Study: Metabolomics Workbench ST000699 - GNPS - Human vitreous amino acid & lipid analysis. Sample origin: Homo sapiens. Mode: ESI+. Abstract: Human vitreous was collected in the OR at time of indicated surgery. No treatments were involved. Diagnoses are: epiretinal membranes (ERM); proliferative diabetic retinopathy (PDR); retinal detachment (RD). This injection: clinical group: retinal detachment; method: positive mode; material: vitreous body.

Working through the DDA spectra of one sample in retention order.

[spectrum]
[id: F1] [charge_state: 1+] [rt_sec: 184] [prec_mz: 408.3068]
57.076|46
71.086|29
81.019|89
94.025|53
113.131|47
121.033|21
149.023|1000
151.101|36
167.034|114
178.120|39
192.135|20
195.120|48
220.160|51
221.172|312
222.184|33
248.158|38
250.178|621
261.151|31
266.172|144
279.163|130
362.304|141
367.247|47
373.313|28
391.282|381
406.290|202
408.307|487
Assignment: Ion formula C24H42NO4+; adduct and structure open. Class: Benzene and substituted derivatives. (p = 0.99).
Peaks: 408.307 C24H42NO4+ (precursor) | 391.282 C24H39O4+ (loss of NH3) | 362.304 C23H40NO2+ (loss of CH2O2) | 250.178 C15H24NO2+ (loss of C9H18O2) | 221.172 C11H25O4+ (loss of C13H17N) | 167.034 C8H7O4+ | 149.023 C8H5O3+ | 113.131 C8H17+ | 81.019 CH5O4+

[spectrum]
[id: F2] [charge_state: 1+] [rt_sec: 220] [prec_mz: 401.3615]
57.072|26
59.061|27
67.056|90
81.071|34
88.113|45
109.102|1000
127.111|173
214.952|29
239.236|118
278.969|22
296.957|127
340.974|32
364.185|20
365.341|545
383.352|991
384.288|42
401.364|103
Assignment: Ion C24H49O4+, likely [M+H]+ of C24H48O4; structure open. Class: Fatty Acyls. (p = 0.99).
Peaks: 401.364 C24H49O4+ (precursor) | 383.352 C24H47O3+ (loss of H2O) | 365.341 C24H45O2+ (loss of 2 H2O) | 239.236 C16H31O+ (loss of C8H18O3) | 127.111 C8H15O+ | 109.102 C8H13+

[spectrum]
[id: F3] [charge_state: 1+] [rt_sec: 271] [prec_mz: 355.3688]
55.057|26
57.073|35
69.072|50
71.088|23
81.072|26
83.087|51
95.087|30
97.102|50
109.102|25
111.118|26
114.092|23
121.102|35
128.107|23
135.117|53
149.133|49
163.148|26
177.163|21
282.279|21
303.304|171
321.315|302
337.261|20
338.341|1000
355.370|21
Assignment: Tentative composition C22H47N2O+. (p = 0.81).
Peaks: 355.370 C22H47N2O+ (precursor) | 338.341 C22H44NO+ (loss of NH3) | 149.133 C11H17+ | 135.117 C10H15+ | 97.102 C7H13+ | 83.087 C6H11+

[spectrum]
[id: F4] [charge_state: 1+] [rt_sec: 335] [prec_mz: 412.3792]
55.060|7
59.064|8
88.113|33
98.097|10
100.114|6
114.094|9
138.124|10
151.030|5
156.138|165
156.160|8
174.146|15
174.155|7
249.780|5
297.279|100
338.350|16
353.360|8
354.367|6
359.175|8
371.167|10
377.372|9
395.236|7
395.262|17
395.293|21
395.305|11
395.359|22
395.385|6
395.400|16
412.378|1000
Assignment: Ion formula C25H50NO3+; adduct and structure open. (p = 0.93).
Peaks: 412.378 C25H50NO3+ (precursor) | 297.279 C19H37O2+ (loss of C6H13NO) | 156.138 C9H18NO+ | 98.097 C6H12N+ | 88.113 C5H14N+

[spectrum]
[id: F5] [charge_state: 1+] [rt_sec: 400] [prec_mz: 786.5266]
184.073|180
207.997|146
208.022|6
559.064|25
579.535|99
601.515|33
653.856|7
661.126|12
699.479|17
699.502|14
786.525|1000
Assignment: Ion formula C40H78NNaO10P+; adduct and structure open. Class: Glycerophospholipids. (p = 0.97).
Peaks: 786.525 C40H78NNaO10P+ (precursor) | 207.997 C3H8NNaO6P+
